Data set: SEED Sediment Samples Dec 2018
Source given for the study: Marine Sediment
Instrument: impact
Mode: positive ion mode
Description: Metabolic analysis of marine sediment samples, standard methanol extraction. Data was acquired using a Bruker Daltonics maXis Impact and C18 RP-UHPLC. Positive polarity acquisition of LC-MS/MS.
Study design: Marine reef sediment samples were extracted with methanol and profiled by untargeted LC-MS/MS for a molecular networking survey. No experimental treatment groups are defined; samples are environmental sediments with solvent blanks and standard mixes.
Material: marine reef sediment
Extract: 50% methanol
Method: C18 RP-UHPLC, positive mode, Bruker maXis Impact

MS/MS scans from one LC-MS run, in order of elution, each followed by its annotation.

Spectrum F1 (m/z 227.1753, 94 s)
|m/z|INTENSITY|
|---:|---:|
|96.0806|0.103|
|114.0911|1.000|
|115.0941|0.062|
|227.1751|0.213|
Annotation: Ion formula C12H23N2O2+; adduct and structure open.

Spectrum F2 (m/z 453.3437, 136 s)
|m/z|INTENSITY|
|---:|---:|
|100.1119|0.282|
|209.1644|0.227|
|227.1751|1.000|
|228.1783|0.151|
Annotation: Ion formula C24H45N4O4+; adduct and structure open.

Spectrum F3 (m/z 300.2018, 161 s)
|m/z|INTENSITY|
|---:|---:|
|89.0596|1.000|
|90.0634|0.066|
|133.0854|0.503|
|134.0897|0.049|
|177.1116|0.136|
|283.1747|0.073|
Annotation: Level 3: C12H26O7 | [M+NH4]+ | Hexaethylene glycol or isomer | OCCOCCOCCOCCOCCOCCO. Belongs to Organic oxygen compounds / Organooxygen compounds.

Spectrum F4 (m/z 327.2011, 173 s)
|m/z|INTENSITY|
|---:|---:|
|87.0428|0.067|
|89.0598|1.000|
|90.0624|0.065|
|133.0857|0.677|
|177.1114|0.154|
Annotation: [M+H]+ of C14H30O8: heptaethylene glycol, OCCOCCOCCOCCOCCOCCOCCO. Likely class: Organooxygen compounds.
Possible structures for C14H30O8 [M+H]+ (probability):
heptaethylene glycol, OCCOCCOCCOCCOCCOCCOCCO: 0.97
not listed: 0.03

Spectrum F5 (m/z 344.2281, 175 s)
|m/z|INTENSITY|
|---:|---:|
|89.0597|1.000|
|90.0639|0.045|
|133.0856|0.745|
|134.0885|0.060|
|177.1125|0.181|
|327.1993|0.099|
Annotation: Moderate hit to heptaethylene glycol, OCCOCCOCCOCCOCCOCCOCCO; C14H30O8 as [M+NH4]+. The formula is firmer than the structure. (Organic oxygen compounds > Organooxygen compounds)

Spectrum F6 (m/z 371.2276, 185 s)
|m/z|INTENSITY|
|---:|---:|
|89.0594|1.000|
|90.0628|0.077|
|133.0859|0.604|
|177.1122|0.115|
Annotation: [M+H]+ of C16H34O9: Octaethylene glycol, OCCOCCOCCOCCOCCOCCOCCOCCO. Likely class: Organooxygen compounds.
Possible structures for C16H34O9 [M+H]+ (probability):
Octaethylene glycol, OCCOCCOCCOCCOCCOCCOCCOCCO: 0.92
not listed: 0.08

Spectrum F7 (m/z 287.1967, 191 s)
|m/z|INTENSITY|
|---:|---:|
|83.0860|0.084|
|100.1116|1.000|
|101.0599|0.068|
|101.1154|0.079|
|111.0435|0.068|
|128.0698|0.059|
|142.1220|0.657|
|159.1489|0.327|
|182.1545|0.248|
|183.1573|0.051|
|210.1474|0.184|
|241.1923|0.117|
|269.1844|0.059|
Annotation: Likely formula C14H26N2O4 ([M+H]+, ion C14H27N2O4+). Likely class: Fatty Acyls.
Possible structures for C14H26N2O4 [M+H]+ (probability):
CC(=O)NCCCCCCNC(=O)CCCCC(=O)O (in silico): 0.23
not listed: 0.77

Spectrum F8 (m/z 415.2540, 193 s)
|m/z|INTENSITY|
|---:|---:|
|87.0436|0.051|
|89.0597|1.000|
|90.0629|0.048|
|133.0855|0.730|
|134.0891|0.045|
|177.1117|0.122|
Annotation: Formula C18H38O10, ion [M+H]+. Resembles Nonaethylene glycol (OCCOCCOCCOCCOCCOCCOCCOCCOCCO) but not peak for peak; possibly an isomer. Belongs to Organooxygen compounds.

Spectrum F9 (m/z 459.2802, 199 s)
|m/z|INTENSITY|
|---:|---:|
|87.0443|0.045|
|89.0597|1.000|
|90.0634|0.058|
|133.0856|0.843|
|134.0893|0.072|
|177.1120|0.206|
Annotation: [M+H]+ of C20H42O11. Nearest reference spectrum decaethylene glycol, OCCOCCOCCOCCOCCOCCOCCOCCOCCOCCO; the fit is partial, so an isomer is as likely.

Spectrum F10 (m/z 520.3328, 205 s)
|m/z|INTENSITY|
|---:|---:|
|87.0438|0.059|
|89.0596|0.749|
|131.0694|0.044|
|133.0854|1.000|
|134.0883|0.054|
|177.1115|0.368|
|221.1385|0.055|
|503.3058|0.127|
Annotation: undecaethylene glycol, C22H46O12, [M+NH4]+, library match (level 2). SMILES OCCOCCOCCOCCOCCOCCOCCOCCOCCOCCOCCO Isomers are not excluded.

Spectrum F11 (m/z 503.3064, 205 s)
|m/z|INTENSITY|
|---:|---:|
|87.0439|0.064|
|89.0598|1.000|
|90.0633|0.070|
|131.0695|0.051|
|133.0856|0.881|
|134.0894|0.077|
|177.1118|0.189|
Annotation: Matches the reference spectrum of undecaethylene glycol. Formula C22H46O12, ion [M+H]+, structure OCCOCCOCCOCCOCCOCCOCCOCCOCCOCCOCCO. Class: Organooxygen compounds.

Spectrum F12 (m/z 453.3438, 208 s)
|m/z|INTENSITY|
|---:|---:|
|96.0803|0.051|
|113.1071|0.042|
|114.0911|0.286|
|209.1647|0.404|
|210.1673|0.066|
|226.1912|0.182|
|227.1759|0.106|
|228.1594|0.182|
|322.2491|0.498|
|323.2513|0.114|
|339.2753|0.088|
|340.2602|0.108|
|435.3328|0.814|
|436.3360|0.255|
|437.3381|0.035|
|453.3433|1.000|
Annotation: Ion formula C24H45N4O4+; adduct and structure open. Likely class: Lactams.

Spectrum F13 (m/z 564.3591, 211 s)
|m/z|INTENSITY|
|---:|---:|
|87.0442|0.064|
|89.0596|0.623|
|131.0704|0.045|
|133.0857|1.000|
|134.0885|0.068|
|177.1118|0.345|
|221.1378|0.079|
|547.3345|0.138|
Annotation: [M+NH4]+ of dodecaethylene glycol (C24H50O13); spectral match. OCCOCCOCCOCCOCCOCCOCCOCCOCCOCCOCCOCCO A positional isomer or stereoisomer could give the same spectrum.

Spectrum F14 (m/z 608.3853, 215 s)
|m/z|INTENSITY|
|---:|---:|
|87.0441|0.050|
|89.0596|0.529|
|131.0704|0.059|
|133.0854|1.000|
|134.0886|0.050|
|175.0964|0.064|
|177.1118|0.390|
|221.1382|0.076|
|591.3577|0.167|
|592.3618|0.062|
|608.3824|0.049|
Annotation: Putatively HO-PEG13-OH (C26H54O14, [M+NH4]+): OCCOCCOCCOCCOCCOCCOCCOCCOCCOCCOCCOCCOCCO Stereochemistry is not determined.

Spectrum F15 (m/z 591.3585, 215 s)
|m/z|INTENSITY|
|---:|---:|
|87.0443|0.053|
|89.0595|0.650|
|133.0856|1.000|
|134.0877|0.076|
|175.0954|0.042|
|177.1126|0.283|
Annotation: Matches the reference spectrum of HO-PEG13-OH. Formula C26H54O14, ion [M+H]+, structure OCCOCCOCCOCCOCCOCCOCCOCCOCCOCCOCCOCCOCCO. May be an in-source fragment of F14.

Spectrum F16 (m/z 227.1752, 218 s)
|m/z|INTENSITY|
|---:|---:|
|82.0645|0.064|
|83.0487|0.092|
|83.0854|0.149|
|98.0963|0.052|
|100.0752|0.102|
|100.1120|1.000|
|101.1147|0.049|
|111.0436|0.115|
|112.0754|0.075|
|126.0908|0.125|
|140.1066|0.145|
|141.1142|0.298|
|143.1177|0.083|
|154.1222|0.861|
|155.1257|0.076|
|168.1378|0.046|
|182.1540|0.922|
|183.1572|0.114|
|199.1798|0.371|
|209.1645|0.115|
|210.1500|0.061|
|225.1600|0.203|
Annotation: Ion formula C12H23N2O2+; adduct and structure open.

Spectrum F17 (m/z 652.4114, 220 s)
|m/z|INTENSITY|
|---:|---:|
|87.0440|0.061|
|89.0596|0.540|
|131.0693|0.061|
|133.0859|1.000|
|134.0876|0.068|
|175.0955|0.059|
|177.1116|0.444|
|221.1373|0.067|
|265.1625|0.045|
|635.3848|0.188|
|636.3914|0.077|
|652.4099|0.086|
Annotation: Formula C28H58O15, ion [M+NH4]+. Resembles HO-PEG14-OH (OCCOCCOCCOCCOCCOCCOCCOCCOCCOCCOCCOCCOCCOCCO) but not peak for peak; possibly an isomer.

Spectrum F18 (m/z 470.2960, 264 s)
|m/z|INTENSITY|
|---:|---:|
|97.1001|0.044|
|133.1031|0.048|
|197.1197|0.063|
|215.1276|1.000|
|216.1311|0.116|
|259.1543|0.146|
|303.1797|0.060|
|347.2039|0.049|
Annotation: Likely formula C21H40O10 ([M+NH4]+, ion C21H44NO10+).
Possible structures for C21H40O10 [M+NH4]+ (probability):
O=C(O)CCCCCCCC(=O)OCCOCCOCCOCCOCCOCCO (in silico): 0.21
not listed: 0.79

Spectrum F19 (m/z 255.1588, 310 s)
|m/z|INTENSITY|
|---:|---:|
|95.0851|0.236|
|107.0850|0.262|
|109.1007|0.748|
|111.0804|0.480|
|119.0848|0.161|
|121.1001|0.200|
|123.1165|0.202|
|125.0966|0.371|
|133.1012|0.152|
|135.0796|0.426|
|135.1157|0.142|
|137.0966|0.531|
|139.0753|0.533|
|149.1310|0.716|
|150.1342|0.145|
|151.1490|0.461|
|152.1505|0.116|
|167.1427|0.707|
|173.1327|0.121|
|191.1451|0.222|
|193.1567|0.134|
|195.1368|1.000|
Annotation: Ion formula C14H23O4+; adduct and structure open.

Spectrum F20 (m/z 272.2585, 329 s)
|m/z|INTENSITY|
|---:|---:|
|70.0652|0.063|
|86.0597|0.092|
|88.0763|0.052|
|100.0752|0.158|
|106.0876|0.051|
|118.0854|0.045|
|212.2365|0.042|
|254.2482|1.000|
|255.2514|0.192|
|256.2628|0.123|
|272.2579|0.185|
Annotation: Likely formula C16H33NO2 ([M+H]+, ion C16H34NO2+).
Possible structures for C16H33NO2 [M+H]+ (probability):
CCCCCCCCCCCCN1CCOC(O)C1 (in silico): 0.11
not listed: 0.89

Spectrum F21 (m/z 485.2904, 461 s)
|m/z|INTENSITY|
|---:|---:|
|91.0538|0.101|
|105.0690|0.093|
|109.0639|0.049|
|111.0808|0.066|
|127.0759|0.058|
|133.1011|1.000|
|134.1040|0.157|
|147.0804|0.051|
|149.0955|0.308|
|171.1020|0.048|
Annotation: [M+H]+ of C29H40O6; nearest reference O1C(c2ccc(CCC)cc2)OC2C(CCC)OC(c3ccc(CCC)cc3)OC2C1C(O)CO, or a close isomer. (Benzene and substituted derivatives)

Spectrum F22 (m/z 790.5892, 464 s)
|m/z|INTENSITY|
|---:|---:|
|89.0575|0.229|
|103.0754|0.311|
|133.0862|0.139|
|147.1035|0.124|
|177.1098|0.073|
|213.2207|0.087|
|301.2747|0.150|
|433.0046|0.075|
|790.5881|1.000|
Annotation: Ion formula C39H84NO14+; adduct and structure open. Likely class: Organooxygen compounds.

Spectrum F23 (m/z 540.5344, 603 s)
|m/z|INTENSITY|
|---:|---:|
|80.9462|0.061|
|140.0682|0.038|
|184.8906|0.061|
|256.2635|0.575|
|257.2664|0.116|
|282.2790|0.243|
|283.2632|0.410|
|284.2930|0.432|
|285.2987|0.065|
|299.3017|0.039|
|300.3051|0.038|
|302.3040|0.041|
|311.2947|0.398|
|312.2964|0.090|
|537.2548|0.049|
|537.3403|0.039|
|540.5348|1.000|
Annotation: Ion formula C34H70NO3+; adduct and structure open.

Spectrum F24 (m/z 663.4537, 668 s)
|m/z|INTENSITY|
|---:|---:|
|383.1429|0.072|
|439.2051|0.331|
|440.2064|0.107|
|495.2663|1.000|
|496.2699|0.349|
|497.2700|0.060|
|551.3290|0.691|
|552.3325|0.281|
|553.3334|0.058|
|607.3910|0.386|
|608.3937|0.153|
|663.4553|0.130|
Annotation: [M+H]+ of Tris(2,4-di-tert-butylphenyl)phosphate (C42H63O4P); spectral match. CC(C)(C)c1cc(C(C)(C)C)ccc1OP(=O)(Oc1ccc(C(C)(C)C)cc1C(C)(C)C)Oc1ccc(C(C)(C)C)cc1C(C)(C)C. (Organic acids and derivatives > Organic phosphoric acids and derivatives)

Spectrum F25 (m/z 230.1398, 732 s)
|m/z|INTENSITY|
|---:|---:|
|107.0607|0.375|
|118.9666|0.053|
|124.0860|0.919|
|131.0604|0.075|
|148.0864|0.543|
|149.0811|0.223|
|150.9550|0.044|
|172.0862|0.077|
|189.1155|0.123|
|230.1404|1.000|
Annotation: Ion formula C12H16N5+; adduct and structure open. Likely class: Diazines.
